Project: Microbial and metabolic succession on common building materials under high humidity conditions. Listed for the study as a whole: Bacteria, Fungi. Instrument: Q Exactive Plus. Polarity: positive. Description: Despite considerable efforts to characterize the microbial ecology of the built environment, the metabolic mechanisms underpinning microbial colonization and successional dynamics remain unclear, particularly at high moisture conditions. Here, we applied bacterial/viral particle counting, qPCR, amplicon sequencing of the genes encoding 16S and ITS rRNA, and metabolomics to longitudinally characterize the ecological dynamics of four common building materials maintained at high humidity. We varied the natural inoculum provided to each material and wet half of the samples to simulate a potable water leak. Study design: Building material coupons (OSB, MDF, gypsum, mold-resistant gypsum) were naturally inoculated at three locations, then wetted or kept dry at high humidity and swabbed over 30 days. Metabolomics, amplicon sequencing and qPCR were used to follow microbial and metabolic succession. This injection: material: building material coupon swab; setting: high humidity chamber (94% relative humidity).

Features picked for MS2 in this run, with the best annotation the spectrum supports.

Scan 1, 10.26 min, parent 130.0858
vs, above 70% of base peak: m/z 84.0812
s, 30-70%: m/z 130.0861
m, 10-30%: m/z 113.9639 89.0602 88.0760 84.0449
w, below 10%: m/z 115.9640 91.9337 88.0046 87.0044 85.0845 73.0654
C6H12NO2+; most likely C6H11NO2 as [M+H]+. No structure assigned.
Peak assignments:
130.0861 C6H12NO2+ precursor
89.0602 C4H9O2+ (loss of C2H3N)
88.0760 C4H10NO+ (loss of C2H2O)
84.0812 C5H10N+ (loss of CH2O2)
84.0449 C4H6NO+ (loss of C2H6O)
73.0654 C4H9O+ (loss of C2H3NO)
Chance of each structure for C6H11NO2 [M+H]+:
19% Pipecolic acid, O=C(O)C1CCCCN1
7% cycloleucine, NC1(C(=O)O)CCCC1
4% N-Methyl-L-proline, CN1CCCC1C(=O)O
4% 2-iminohexanoic acid, CCCCC(=N)C(=O)O
66% something else

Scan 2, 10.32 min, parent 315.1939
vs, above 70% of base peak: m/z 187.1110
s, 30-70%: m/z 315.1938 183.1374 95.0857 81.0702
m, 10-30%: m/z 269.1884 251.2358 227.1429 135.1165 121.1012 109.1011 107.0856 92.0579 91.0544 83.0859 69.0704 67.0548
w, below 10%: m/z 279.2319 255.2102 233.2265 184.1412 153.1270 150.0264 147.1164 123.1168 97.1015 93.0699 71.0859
Ion formula C20H27O3+; adduct and structure open. Likely class: Prenol lipids.
Peak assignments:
315.1938 C20H27O3+ precursor
227.1429 C16H19O+ (loss of C4H8O2)
187.1110 C13H15O+
183.1374 C11H19O2+
153.1270 C10H17O+
147.1164 C11H15+
135.1165 C10H15+
123.1168 C9H15+
121.1012 C9H13+
109.1011 C8H13+
107.0856 C8H11+
97.1015 C7H13+
95.0857 C7H11+
93.0699 C7H9+
91.0544 C7H7+
83.0859 C6H11+
81.0702 C6H9+
71.0859 C5H11+
69.0704 C5H9+
67.0548 C5H7+

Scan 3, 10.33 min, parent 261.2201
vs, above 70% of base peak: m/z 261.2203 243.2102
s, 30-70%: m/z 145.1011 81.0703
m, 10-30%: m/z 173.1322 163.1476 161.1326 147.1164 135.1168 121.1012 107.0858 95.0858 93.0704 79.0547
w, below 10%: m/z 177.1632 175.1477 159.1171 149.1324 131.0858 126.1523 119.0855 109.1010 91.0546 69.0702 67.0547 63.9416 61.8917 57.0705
Ion formula C18H29O+; adduct and structure open.
Peak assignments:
261.2203 C18H29O+ precursor
243.2102 C18H27+ (loss of H2O)
177.1632 C13H21+ (loss of C5H8O)
175.1477 C13H19+ (loss of C5H10O)
173.1322 C13H17+ (loss of C5H12O)
163.1476 C12H19+ (loss of C6H10O)
161.1326 C12H17+
159.1171 C12H15+
149.1324 C11H17+
147.1164 C11H15+
145.1011 C11H13+
135.1168 C10H15+
131.0858 C10H11+
121.1012 C9H13+
119.0855 C9H11+
109.1010 C8H13+
107.0858 C8H11+
95.0858 C7H11+
93.0704 C7H9+
91.0546 C7H7+
81.0703 C6H9+
79.0547 C6H7+
69.0702 C5H9+
67.0547 C5H7+
57.0705 C4H9+

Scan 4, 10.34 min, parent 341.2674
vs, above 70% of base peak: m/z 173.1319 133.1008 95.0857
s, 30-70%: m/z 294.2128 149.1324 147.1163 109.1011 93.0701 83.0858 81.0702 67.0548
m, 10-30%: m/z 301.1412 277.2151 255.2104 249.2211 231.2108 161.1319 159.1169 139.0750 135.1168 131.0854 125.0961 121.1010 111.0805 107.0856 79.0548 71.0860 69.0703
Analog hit: MG 16:1 | [M+H]+ | delta +12.0000 | +C. (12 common, 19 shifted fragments) Formula C20H36O4, [M+H]+. The link is tentative.
Peak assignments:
249.2211 C17H29O+ (loss of C3H8O3)
231.2108 C17H27+
173.1319 C13H17+
161.1319 C12H17+
159.1169 C12H15+
149.1324 C11H17+
147.1163 C11H15+
135.1168 C10H15+
133.1008 C10H13+
131.0854 C10H11+
125.0961 C8H13O+
121.1010 C9H13+
111.0805 C7H11O+
109.1011 C8H13+
107.0856 C8H11+
95.0857 C7H11+
93.0701 C7H9+
83.0858 C6H11+
81.0702 C6H9+
79.0548 C6H7+
71.0860 C5H11+
69.0703 C5H9+
67.0548 C5H7+

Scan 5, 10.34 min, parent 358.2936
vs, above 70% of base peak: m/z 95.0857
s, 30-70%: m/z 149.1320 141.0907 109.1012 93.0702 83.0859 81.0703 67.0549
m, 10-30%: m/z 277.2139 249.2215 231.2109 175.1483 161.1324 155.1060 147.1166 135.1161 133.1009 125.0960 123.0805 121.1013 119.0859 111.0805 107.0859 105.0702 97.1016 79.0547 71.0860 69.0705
C20H40NO4+; most likely C20H36O4 as [M+NH4]+. No structure assigned.
Peak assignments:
249.2215 C17H29O+
231.2109 C17H27+
175.1483 C13H19+
161.1324 C12H17+
155.1060 C9H15O2+
149.1320 C11H17+
147.1166 C11H15+
141.0907 C8H13O2+
135.1161 C10H15+
133.1009 C10H13+
125.0960 C8H13O+
123.0805 C8H11O+
121.1013 C9H13+
119.0859 C9H11+
111.0805 C7H11O+
109.1012 C8H13+
107.0859 C8H11+
105.0702 C8H9+
97.1016 C7H13+
95.0857 C7H11+
93.0702 C7H9+
83.0859 C6H11+
81.0703 C6H9+
79.0547 C6H7+
71.0860 C5H11+
69.0705 C5H9+
67.0549 C5H7+

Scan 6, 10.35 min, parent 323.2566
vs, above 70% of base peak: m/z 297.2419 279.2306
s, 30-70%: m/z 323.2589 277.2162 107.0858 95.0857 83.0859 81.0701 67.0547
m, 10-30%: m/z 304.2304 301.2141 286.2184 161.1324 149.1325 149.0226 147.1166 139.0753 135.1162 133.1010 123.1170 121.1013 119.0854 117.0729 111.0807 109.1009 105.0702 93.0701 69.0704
Ion formula C20H35O3+; adduct and structure open.
Peak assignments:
323.2589 C20H35O3+ precursor
297.2419 C18H33O3+ (loss of C2H2)
279.2306 C18H31O2+ (loss of C2H4O)
277.2162 C18H29O2+ (loss of C2H6O)
161.1324 C12H17+
149.1325 C11H17+
147.1166 C11H15+
139.0753 C8H11O2+
135.1162 C10H15+
133.1010 C10H13+
123.1170 C9H15+
121.1013 C9H13+
119.0854 C9H11+
111.0807 C7H11O+
109.1009 C8H13+
107.0858 C8H11+
105.0702 C8H9+
95.0857 C7H11+
93.0701 C7H9+
83.0859 C6H11+
81.0701 C6H9+
69.0704 C5H9+
67.0547 C5H7+

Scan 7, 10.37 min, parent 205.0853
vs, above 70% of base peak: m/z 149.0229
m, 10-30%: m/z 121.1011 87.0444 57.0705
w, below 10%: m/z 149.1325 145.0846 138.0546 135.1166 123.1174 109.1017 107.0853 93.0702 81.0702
Ion formula C12H13O3+; adduct and structure open. Likely class: Benzene and substituted derivatives.
Peak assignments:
149.0229 C8H5O3+ (loss of C4H8)
121.1011 C9H13+ (loss of C3O3)
93.0702 C7H9+
87.0444 C4H7O2+
81.0702 C6H9+
57.0705 C4H9+

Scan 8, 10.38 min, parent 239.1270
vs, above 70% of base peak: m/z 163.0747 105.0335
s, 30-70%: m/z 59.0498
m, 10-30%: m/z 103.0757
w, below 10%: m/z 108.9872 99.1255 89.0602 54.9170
C13H19O4+; most likely C13H18O4 as [M+H]+. No structure assigned.
Peak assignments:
163.0747 C10H11O2+ (loss of C3H8O2)
105.0335 C7H5O+
103.0757 C5H11O2+
89.0602 C4H9O2+
59.0498 C3H7O+
Chance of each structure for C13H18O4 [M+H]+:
14% 2-[2-(2-methoxyethoxy)ethoxy]-1-phenylethanone, COCCOCCOCC(=O)c1ccccc1
9% 1-(2-hydroxypropoxy)propan-2-yl benzoate, CC(O)COCC(C)OC(=O)c1ccccc1
77% something else
